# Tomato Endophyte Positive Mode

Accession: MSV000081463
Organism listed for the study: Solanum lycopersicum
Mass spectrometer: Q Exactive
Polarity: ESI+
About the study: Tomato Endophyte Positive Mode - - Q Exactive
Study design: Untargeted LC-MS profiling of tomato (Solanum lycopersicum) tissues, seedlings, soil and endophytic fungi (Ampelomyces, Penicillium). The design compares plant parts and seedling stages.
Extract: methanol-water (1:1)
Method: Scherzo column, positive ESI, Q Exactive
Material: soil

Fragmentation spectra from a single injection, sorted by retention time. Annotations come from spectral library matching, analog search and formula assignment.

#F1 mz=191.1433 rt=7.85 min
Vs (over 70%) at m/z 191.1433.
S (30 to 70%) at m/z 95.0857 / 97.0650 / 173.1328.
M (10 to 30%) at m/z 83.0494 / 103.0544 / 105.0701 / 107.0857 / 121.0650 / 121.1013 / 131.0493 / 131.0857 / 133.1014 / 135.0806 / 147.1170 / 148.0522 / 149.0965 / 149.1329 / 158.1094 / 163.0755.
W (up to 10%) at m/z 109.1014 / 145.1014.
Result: C13H19O+; most likely C13H18O as [M+H]+. No structure assigned.
Chance of each structure for C13H18O [M+H]+: 4a,5,6-trimethyl-3,4,5,6-tetrahydronaphthalen-2-one, CC1C=CC2=CC(=O)CCC2(C)C1C 0.08; 4a,6,6-trimethyl-4,5-dihydro-3H-naphthalen-2-one, CC1(C)C=CC2=CC(=O)CCC2(C)C1 0.08; something else 0.84
Annotated peaks: 83.0494 C5H7O+; 95.0857 C7H11+ (loss of C6H8O); 97.0650 C6H9O+ (loss of C7H10); 103.0544 C8H7+ (loss of C5H12O); 105.0701 C8H9+ (loss of C5H10O); 107.0857 C8H11+ (loss of C5H8O); 109.1014 C8H13+ (loss of C5H6O); 121.0650 C8H9O+ (loss of C5H10); 121.1013 C9H13+ (loss of C4H6O); 131.0857 C10H11+ (loss of C3H8O); 133.1014 C10H13+ (loss of C3H6O); 135.0806 C9H11O+ (loss of C4H8); 145.1014 C11H13+ (loss of C2H6O); 147.1170 C11H15+ (loss of C2H4O); 149.0965 C10H13O+ (loss of C3H6); 149.1329 C11H17+ (loss of C2H2O); 158.1094 C12H14+•; 173.1328 C13H17+ (loss of H2O); 191.1433 C13H19O+ precursor

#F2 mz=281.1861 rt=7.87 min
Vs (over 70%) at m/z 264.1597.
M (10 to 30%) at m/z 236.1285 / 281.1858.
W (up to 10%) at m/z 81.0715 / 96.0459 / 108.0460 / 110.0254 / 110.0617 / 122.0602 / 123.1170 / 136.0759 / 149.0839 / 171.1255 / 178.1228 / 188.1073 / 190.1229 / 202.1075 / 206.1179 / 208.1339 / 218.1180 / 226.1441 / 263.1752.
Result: Ion formula C15H25N2O3+; adduct and structure open.
Annotated peaks: 122.0602 C7H8NO+; 236.1285 C13H18NO3+ (loss of C2H7N); 264.1597 C15H22NO3+ (loss of NH3); 281.1858 C15H25N2O3+ precursor

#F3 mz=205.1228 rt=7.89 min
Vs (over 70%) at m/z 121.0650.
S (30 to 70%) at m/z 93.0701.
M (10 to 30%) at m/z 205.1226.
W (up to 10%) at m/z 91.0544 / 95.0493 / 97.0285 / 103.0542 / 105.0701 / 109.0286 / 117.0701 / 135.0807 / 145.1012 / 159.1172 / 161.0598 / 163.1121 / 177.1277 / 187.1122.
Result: Ion formula C13H17O2+; adduct and structure open.
Annotated peaks: 91.0544 C7H7+; 93.0701 C7H9+; 95.0493 C6H7O+; 121.0650 C8H9O+ (loss of C5H8O); 205.1226 C13H17O2+ precursor

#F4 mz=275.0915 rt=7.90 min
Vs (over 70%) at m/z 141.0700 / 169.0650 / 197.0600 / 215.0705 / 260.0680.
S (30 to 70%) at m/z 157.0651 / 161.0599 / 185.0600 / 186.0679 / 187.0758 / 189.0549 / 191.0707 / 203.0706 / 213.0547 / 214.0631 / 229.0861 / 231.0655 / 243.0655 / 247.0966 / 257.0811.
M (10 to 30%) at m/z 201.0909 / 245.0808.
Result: Unassigned.

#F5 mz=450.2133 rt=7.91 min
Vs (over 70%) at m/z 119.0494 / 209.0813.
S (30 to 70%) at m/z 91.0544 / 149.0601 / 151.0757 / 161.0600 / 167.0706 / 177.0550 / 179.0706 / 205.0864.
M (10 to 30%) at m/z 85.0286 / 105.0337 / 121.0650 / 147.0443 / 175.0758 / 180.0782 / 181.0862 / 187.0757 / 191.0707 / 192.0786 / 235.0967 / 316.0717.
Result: Ion formula C23H32NO8+; adduct and structure open.
Annotated peaks: 85.0286 C4H5O2+; 91.0544 C7H7+; 105.0337 C7H5O+; 119.0494 C8H7O+; 121.0650 C8H9O+; 147.0443 C9H7O2+; 149.0601 C9H9O2+; 151.0757 C9H11O2+; 161.0600 C10H9O2+; 167.0706 C9H11O3+; 175.0758 C11H11O2+; 177.0550 C10H9O3+; 179.0706 C10H11O3+; 180.0782 C10H12O3+•; 181.0862 C10H13O3+; 187.0757 C12H11O2+; 191.0707 C11H11O3+; 192.0786 C11H12O3+•; 205.0864 C12H13O3+; 209.0813 C11H13O4+; 235.0967 C13H15O4+

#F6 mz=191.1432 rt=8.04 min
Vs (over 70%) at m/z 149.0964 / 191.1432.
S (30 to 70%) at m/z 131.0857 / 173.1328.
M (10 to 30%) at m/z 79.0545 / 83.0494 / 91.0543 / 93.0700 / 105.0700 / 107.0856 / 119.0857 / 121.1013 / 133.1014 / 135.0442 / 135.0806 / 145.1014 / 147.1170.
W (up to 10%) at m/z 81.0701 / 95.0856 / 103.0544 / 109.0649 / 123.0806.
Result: Ion formula C13H19O+; adduct and structure open.
Annotated peaks: 79.0545 C6H7+; 81.0701 C6H9+; 83.0494 C5H7O+; 91.0543 C7H7+; 93.0700 C7H9+ (loss of C6H10O); 95.0856 C7H11+ (loss of C6H8O); 103.0544 C8H7+ (loss of C5H12O); 105.0700 C8H9+ (loss of C5H10O); 107.0856 C8H11+ (loss of C5H8O); 109.0649 C7H9O+ (loss of C6H10); 119.0857 C9H11+ (loss of C4H8O); 121.1013 C9H13+ (loss of C4H6O); 123.0806 C8H11O+ (loss of C5H8); 131.0857 C10H11+ (loss of C3H8O); 133.1014 C10H13+ (loss of C3H6O); 135.0806 C9H11O+ (loss of C4H8); 145.1014 C11H13+ (loss of C2H6O); 147.1170 C11H15+ (loss of C2H4O); 149.0964 C10H13O+ (loss of C3H6); 173.1328 C13H17+ (loss of H2O); 191.1432 C13H19O+ precursor

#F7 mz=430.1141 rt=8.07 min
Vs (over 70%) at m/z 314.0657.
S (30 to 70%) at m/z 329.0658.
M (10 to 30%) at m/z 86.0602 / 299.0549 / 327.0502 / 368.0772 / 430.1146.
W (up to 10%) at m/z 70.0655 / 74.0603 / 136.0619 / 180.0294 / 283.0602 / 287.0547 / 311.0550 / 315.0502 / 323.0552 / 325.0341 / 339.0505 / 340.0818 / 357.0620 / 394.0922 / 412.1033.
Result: Ion formula probably C21H20NO9+.
Annotated peaks: 86.0602 C4H8NO+; 180.0294 C8H6NO4+; 283.0602 C16H11O5+; 287.0547 C15H11O6+; 299.0549 C16H11O6+; 311.0550 C17H11O6+; 314.0657 C16H12NO6+; 323.0552 C18H11O6+; 325.0341 C17H9O7+; 327.0502 C17H11O7+; 329.0658 C17H13O7+; 368.0772 C19H14NO7+ (loss of C2H6O2); 430.1146 C21H20NO9+ precursor

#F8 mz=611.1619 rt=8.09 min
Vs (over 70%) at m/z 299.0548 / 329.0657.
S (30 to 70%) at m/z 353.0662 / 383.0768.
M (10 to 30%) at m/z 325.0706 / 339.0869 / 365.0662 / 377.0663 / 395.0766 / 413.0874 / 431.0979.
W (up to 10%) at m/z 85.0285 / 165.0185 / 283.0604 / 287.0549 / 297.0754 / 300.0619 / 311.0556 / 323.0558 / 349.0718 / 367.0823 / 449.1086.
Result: Ion formula C27H31O16+; adduct and structure open. Class: Flavonoids.
Annotated peaks: 283.0604 C16H11O5+; 287.0549 C15H11O6+; 297.0754 C17H13O5+; 299.0548 C16H11O6+; 311.0556 C17H11O6+; 325.0706 C18H13O6+; 329.0657 C17H13O7+; 339.0869 C19H15O6+; 353.0662 C19H13O7+; 383.0768 C20H15O8+; 413.0874 C21H17O9+; 431.0979 C21H19O10+; 449.1086 C21H21O11+

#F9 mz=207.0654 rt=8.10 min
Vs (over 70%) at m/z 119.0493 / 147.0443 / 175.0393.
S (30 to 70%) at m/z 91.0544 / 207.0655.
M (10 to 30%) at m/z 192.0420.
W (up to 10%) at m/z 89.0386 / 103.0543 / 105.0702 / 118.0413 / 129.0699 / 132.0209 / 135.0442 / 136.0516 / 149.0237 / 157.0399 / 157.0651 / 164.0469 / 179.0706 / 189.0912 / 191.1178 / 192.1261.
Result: Ion formula C11H11O4+; adduct and structure open.
Annotated peaks: 91.0544 C7H7+; 119.0493 C8H7O+ (loss of C3H4O3); 147.0443 C9H7O2+ (loss of C2H4O2); 149.0237 C8H5O3+ (loss of C3H6O); 175.0393 C10H7O3+ (loss of CH4O); 179.0706 C10H11O3+ (loss of CO); 192.0420 C10H8O4+•; 207.0655 C11H11O4+ precursor

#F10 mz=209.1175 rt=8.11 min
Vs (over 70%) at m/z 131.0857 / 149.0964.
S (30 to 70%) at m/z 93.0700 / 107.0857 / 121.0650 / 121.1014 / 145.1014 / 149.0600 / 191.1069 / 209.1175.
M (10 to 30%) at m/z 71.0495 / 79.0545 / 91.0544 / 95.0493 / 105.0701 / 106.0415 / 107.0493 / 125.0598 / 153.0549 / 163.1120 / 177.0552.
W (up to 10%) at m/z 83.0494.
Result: Ion formula C12H17O3+; adduct and structure open.
Annotated peaks: 71.0495 C4H7O+; 79.0545 C6H7+; 83.0494 C5H7O+; 91.0544 C7H7+; 93.0700 C7H9+; 95.0493 C6H7O+; 105.0701 C8H9+; 106.0415 C7H6O+•; 107.0493 C7H7O+; 107.0857 C8H11+; 121.0650 C8H9O+ (loss of C4H8O2); 121.1014 C9H13+ (loss of C3H4O3); 125.0598 C7H9O2+ (loss of C5H8O); 131.0857 C10H11+ (loss of C2H6O3); 145.1014 C11H13+ (loss of CH2O2 + H2O); 149.0600 C9H9O2+ (loss of C3H8O); 149.0964 C10H13O+ (loss of C2H4O2); 153.0549 C8H9O3+ (loss of C4H8); 163.1120 C11H15O+ (loss of CH2O2); 191.1069 C12H15O2+ (loss of H2O); 209.1175 C12H17O3+ precursor

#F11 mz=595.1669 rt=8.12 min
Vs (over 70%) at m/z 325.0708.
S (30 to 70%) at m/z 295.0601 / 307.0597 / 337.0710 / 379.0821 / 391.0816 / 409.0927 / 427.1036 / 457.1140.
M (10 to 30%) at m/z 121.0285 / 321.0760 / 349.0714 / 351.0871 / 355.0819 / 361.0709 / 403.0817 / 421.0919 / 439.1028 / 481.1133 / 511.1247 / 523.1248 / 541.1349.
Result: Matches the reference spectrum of Vicenin 2. Formula C27H30O15, ion [M+H]+, structure O=c1cc(-c2ccc(O)cc2)oc2c(C3OC(CO)C(O)C(O)C3O)c(O)c(C3OC(CO)C(O)C(O)C3O)c(O)c12. Alternative with the same formula: 5,7-dihydroxy-3-(4-hydroxyphenyl)-6,8-bis[3,4,5-trihydroxy-6-(hydroxymethyl)oxan-2-yl]chromen-4-one (O=c1c(-c2ccc(O)cc2)coc2c(C3OC(CO)C(O)C(O)C3O)c(O)c(C3OC(CO)C(O)C(O)C3O)c(O)c12). Belongs to Phenylpropanoids and polyketides > Flavonoids.
Annotated peaks: 121.0285 C7H5O2+; 295.0601 C17H11O5+; 307.0597 C18H11O5+; 321.0760 C19H13O5+; 325.0708 C18H13O6+; 337.0710 C19H13O6+; 351.0871 C20H15O6+; 355.0819 C19H15O7+; 427.1036 C22H19O9+; 457.1140 C23H21O10+; 481.1133 C25H21O10+; 511.1247 C26H23O11+ (loss of CH8O4); 523.1248 C27H23O11+ (loss of H8O4); 541.1349 C27H25O12+ (loss of 3 H2O)

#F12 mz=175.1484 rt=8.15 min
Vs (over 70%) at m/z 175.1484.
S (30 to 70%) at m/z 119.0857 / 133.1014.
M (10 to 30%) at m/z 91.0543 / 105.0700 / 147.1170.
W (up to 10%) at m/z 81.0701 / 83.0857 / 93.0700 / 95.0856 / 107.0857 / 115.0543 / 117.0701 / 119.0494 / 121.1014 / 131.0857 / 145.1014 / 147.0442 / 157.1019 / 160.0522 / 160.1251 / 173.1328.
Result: Ion formula C13H19+; adduct and structure open.
Chance of each structure for C13H20O [M+H-H2O]+: 2,5,5-trimethyl-1,3,6,7-tetrahydronaphthalen-2-ol, CC1(O)CC=C2C(=CCCC2(C)C)C1 0.12; CC1=CC2=CC(O)CC(C)(C)C2CC1 (in silico) 0.03; something else 0.85
Annotated peaks: 81.0701 C6H9+ (loss of C7H10); 83.0857 C6H11+ (loss of C7H8); 91.0543 C7H7+ (loss of C6H12); 95.0856 C7H11+ (loss of C6H8); 105.0700 C8H9+ (loss of C5H10); 107.0857 C8H11+ (loss of C5H8); 119.0857 C9H11+ (loss of C4H8); 133.1014 C10H13+ (loss of C3H6); 145.1014 C11H13+ (loss of C2H6); 147.1170 C11H15+ (loss of C2H4); 175.1484 C13H19+ precursor

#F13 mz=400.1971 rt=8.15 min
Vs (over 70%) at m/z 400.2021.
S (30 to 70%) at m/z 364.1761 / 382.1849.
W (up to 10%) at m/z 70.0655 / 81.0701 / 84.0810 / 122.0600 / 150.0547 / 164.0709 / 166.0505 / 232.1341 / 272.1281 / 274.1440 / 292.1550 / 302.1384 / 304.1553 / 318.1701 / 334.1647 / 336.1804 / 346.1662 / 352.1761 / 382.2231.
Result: No annotation.

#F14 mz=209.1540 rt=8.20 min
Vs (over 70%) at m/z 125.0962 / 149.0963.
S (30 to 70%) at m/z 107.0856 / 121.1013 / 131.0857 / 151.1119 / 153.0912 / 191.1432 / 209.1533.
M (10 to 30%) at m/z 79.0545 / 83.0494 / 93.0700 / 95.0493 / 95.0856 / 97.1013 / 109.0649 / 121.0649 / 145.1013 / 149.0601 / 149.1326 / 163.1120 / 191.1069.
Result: Ion formula C13H21O2+; adduct and structure open.
Annotated peaks: 79.0545 C6H7+; 83.0494 C5H7O+; 93.0700 C7H9+; 95.0493 C6H7O+; 95.0856 C7H11+; 97.1013 C7H13+; 107.0856 C8H11+; 109.0649 C7H9O+; 121.0649 C8H9O+ (loss of C5H12O); 121.1013 C9H13+ (loss of C4H8O2); 125.0962 C8H13O+ (loss of C5H8O); 131.0857 C10H11+ (loss of C3H10O2); 145.1013 C11H13+ (loss of C2H8O2); 149.0963 C10H13O+ (loss of C3H8O); 149.1326 C11H17+ (loss of C2H4O2); 151.1119 C10H15O+ (loss of C3H6O); 153.0912 C9H13O2+ (loss of C4H8); 163.1120 C11H15O+ (loss of C2H6O); 191.1432 C13H19O+ (loss of H2O); 209.1533 C13H21O2+ precursor

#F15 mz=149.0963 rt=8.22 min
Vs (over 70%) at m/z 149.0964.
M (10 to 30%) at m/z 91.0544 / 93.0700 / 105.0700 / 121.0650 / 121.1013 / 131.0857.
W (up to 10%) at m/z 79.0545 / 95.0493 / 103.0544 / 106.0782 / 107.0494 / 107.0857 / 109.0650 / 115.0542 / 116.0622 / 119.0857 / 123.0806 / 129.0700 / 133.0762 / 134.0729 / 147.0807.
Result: Ion formula C10H13O+; adduct and structure open.
Annotated peaks: 79.0545 C6H7+ (loss of C4H6O); 91.0544 C7H7+ (loss of C3H6O); 93.0700 C7H9+ (loss of C3H4O); 95.0493 C6H7O+ (loss of C4H6); 103.0544 C8H7+ (loss of C2H6O); 105.0700 C8H9+ (loss of C2H4O); 107.0494 C7H7O+ (loss of C3H6); 107.0857 C8H11+ (loss of C2H2O); 109.0650 C7H9O+ (loss of C3H4); 115.0542 C9H7+ (loss of CH6O); 116.0622 C9H8+•; 119.0857 C9H11+ (loss of CH2O); 121.0650 C8H9O+ (loss of C2H4); 121.1013 C9H13+ (loss of CO); 123.0806 C8H11O+ (loss of C2H2); 131.0857 C10H11+ (loss of H2O); 149.0964 C10H13O+ precursor

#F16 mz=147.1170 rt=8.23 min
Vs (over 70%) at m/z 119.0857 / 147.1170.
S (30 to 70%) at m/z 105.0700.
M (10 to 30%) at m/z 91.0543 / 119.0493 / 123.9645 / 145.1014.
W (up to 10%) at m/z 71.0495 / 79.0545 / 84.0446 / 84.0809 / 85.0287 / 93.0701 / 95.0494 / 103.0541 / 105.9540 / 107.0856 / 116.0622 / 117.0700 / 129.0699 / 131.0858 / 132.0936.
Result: Ion formula C11H15+; adduct and structure open.
Annotated peaks: 91.0543 C7H7+ (loss of C4H8); 105.0700 C8H9+ (loss of C3H6); 107.0856 C8H11+ (loss of C3H4); 117.0700 C9H9+ (loss of C2H6); 119.0857 C9H11+ (loss of C2H4); 147.1170 C11H15+ precursor

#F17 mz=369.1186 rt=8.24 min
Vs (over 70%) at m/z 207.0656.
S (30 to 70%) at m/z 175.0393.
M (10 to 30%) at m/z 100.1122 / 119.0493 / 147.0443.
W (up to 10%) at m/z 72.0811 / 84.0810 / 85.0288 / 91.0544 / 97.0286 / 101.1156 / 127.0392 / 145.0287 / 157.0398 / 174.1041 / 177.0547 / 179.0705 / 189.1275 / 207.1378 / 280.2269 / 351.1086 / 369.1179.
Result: Ion formula C17H21O9+; adduct and structure open. Class: Cinnamic acids and derivatives.
Annotated peaks: 91.0544 C7H7+; 119.0493 C8H7O+; 127.0392 C6H7O3+; 147.0443 C9H7O2+; 175.0393 C10H7O3+; 207.0656 C11H11O4+; 369.1179 C17H21O9+ precursor

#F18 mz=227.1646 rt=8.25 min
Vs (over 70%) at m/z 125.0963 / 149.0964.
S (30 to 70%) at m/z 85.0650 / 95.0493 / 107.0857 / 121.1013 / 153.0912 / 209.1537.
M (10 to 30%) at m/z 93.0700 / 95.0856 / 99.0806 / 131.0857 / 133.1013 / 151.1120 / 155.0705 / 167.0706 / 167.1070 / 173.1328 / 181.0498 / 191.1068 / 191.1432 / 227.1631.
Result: C13H23O3+; most likely C13H22O3 as [M+H]+. No structure assigned.
Annotated peaks: 85.0650 C5H9O+; 93.0700 C7H9+; 95.0493 C6H7O+; 95.0856 C7H11+; 99.0806 C6H11O+; 107.0857 C8H11+; 121.1013 C9H13+; 125.0963 C8H13O+; 131.0857 C10H11+ (loss of C3H12O3); 133.1013 C10H13+ (loss of C3H10O3); 149.0964 C10H13O+ (loss of C3H10O2); 151.1120 C10H15O+ (loss of C3H8O2); 153.0912 C9H13O2+ (loss of C4H10O); 155.0705 C8H11O3+ (loss of C5H12); 167.1070 C10H15O2+ (loss of C3H8O); 173.1328 C13H17+ (loss of 3 H2O); 191.1432 C13H19O+ (loss of 2 H2O); 209.1537 C13H21O2+ (loss of H2O); 227.1631 C13H23O3+ precursor

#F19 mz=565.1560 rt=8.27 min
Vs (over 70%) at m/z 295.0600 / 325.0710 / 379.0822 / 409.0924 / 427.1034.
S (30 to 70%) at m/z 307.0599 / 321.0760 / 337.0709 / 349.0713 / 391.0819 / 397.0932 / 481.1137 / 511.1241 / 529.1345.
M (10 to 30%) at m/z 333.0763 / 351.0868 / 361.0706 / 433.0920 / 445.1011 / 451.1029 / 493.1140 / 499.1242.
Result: Putatively Isoschaftoside (C26H28O14, [M+H]+): O=c1cc(-c2ccc(O)cc2)oc2c(C3OC(CO)C(O)C(O)C3O)c(O)c(C3OCC(O)C(O)C3O)c(O)c12. Compound class: Phenylpropanoids and polyketides / Flavonoids.
Annotated peaks: 295.0600 C17H11O5+; 307.0599 C18H11O5+; 321.0760 C19H13O5+; 325.0710 C18H13O6+; 337.0709 C19H13O6+; 351.0868 C20H15O6+; 397.0932 C21H17O8+; 427.1034 C22H19O9+; 433.0920 C24H17O8+; 451.1029 C24H19O9+; 481.1137 C25H21O10+ (loss of CH8O4); 493.1140 C26H21O10+ (loss of H8O4); 499.1242 C25H23O11+ (loss of CH6O3); 511.1241 C26H23O11+ (loss of 3 H2O); 529.1345 C26H25O12+ (loss of 2 H2O)

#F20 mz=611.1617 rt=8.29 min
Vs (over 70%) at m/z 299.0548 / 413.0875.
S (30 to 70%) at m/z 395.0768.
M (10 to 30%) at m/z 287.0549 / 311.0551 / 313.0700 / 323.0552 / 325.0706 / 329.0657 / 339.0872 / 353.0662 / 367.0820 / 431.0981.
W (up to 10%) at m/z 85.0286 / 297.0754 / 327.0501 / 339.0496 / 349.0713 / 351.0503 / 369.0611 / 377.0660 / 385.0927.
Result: Ion formula C27H31O16+; adduct and structure open. Class: Flavonoids.
Annotated peaks: 85.0286 C4H5O2+; 287.0549 C15H11O6+; 297.0754 C17H13O5+; 299.0548 C16H11O6+; 311.0551 C17H11O6+; 313.0700 C17H13O6+; 323.0552 C18H11O6+; 325.0706 C18H13O6+; 327.0501 C17H11O7+; 329.0657 C17H13O7+; 339.0496 C18H11O7+; 339.0872 C19H15O6+; 353.0662 C19H13O7+; 367.0820 C20H15O7+; 369.0611 C19H13O8+; 385.0927 C20H17O8+; 413.0875 C21H17O9+; 431.0981 C21H19O10+

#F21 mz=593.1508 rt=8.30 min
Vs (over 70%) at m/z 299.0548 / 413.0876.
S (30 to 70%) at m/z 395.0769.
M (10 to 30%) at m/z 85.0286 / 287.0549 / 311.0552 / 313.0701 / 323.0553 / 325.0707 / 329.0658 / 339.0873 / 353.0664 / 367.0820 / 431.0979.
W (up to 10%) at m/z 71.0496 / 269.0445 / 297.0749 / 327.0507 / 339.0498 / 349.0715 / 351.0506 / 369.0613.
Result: Ion formula C27H29O15+; adduct and structure open. Class: Flavonoids.
Annotated peaks: 71.0496 C4H7O+; 85.0286 C4H5O2+; 269.0445 C15H9O5+; 287.0549 C15H11O6+; 297.0749 C17H13O5+; 299.0548 C16H11O6+; 311.0552 C17H11O6+; 313.0701 C17H13O6+; 323.0553 C18H11O6+; 325.0707 C18H13O6+; 327.0507 C17H11O7+; 329.0658 C17H13O7+; 339.0498 C18H11O7+; 339.0873 C19H15O6+; 349.0715 C20H13O6+; 351.0506 C19H11O7+; 353.0664 C19H13O7+; 367.0820 C20H15O7+; 369.0613 C19H13O8+; 395.0769 C21H15O8+; 413.0876 C21H17O9+; 431.0979 C21H19O10+

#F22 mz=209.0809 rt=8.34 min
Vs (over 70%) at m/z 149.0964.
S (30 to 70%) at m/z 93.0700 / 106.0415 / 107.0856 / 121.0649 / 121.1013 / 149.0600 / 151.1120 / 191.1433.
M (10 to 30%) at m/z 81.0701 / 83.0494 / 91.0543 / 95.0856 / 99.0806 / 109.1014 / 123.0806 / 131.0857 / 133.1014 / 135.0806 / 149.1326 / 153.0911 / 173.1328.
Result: Ion formula C11H13O4+; adduct and structure open.
Annotated peaks: 81.0701 C6H9+; 83.0494 C5H7O+; 91.0543 C7H7+; 93.0700 C7H9+; 95.0856 C7H11+; 106.0415 C7H6O+•; 107.0856 C8H11+; 109.1014 C8H13+ (loss of C3O4); 121.0649 C8H9O+ (loss of C3H4O3); 121.1013 C9H13+ (loss of C2O4); 123.0806 C8H11O+ (loss of C3H2O3); 131.0857 C10H11+ (loss of CH2O4); 135.0806 C9H11O+ (loss of C2H2O3); 149.0600 C9H9O2+ (loss of C2H4O2); 153.0911 C9H13O2+ (loss of C2O2)

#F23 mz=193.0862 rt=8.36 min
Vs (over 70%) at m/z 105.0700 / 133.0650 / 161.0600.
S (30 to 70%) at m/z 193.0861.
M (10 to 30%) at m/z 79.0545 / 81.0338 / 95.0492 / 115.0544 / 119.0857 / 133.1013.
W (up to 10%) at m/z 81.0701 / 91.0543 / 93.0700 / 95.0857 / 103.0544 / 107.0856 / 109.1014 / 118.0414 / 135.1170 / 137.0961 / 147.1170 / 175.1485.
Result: Ion formula C11H13O3+; adduct and structure open.
Annotated peaks: 79.0545 C6H7+; 81.0338 C5H5O+; 81.0701 C6H9+; 91.0543 C7H7+; 93.0700 C7H9+; 95.0492 C6H7O+ (loss of C5H6O2); 95.0857 C7H11+ (loss of C4H2O3); 103.0544 C8H7+ (loss of C3H6O3); 105.0700 C8H9+ (loss of C3H4O3); 107.0856 C8H11+ (loss of C3H2O3); 109.1014 C8H13+ (loss of C3O3); 115.0544 C9H7+ (loss of C2H6O3); 119.0857 C9H11+ (loss of C2H2O3); 133.0650 C9H9O+ (loss of C2H4O2); 137.0961 C9H13O+ (loss of C2O2); 161.0600 C10H9O2+ (loss of CH4O); 193.0861 C11H13O3+ precursor

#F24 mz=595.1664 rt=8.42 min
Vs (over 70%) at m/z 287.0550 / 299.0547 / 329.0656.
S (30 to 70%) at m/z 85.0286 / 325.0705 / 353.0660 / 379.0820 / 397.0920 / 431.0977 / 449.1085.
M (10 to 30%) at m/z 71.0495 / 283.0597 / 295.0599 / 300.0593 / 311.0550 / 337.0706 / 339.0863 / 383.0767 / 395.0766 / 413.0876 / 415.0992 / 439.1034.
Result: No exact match. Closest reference: isovitexin 2''-O-rhamnoside, CC1OC(OC2C(c3c(O)cc4oc(-c5ccc(O)cc5)cc(=O)c4c3O)OC(CO)C(O)C2O)C(O)C(O)C1O ([M+H]+ 579.1708), shifted by +15.9949 (+O). (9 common, 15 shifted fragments) Formula C27H30O15, [M+H]+. The link is tentative.
Annotated peaks: 71.0495 C4H7O+; 85.0286 C4H5O2+; 283.0597 C16H11O5+; 287.0550 C15H11O6+; 295.0599 C17H11O5+; 299.0547 C16H11O6+; 311.0550 C17H11O6+; 325.0705 C18H13O6+; 329.0656 C17H13O7+; 337.0706 C19H13O6+; 339.0863 C19H15O6+; 353.0660 C19H13O7+; 383.0767 C20H15O8+; 397.0920 C21H17O8+; 413.0876 C21H17O9+; 431.0977 C21H19O10+; 449.1085 C21H21O11+

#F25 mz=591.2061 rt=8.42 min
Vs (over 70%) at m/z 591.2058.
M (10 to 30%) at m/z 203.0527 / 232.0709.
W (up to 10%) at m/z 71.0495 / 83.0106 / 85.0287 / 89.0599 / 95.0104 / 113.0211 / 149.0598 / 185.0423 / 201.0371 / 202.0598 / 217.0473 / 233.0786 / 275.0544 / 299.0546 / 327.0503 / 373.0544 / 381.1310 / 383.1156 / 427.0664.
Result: C27H36NaO13+; most likely C27H36O13 as [M+Na]+. No structure assigned.
Chance of each structure for C27H36O13 [M+Na]+: Guaiacylglycerol beta-sinapyl ether 7-O-glucoside, COc1cc(C(OC2OC(CO)C(O)C(O)C2O)C(CO)Oc2c(OC)cc(C=CCO)cc2OC)ccc1O 0.46; COc1cc(C=CCO)ccc1OC(CO)C(OC1OC(CO)C(O)C(O)C1O)c1cc(OC)c(O)c(OC)c1 0.13; Citrusin B, COc1cc(C(O)C(CO)Oc2c(OC)cc(C=CCO)cc2OC)ccc1OC1OC(CO)C(O)C(O)C1O 0.06; something else 0.35
Annotated peaks: 71.0495 C4H7O+; 83.0106 C2H4NaO2+; 85.0287 C4H5O2+; 89.0599 C4H9O2+; 95.0104 C3H4NaO2+; 113.0211 C3H6NaO3+; 149.0598 C9H9O2+; 185.0423 C6H10NaO5+; 201.0371 C6H10NaO6+; 203.0527 C6H12NaO6+; 217.0473 C10H10NaO4+; 232.0709 C11H13NaO4+•; 233.0786 C11H14NaO4+; 299.0546 C16H11O6+; 373.0544 C16H14NaO9+; 381.1310 C20H22NaO6+; 383.1156 C12H24NaO12+; 591.2058 C27H36NaO13+ precursor
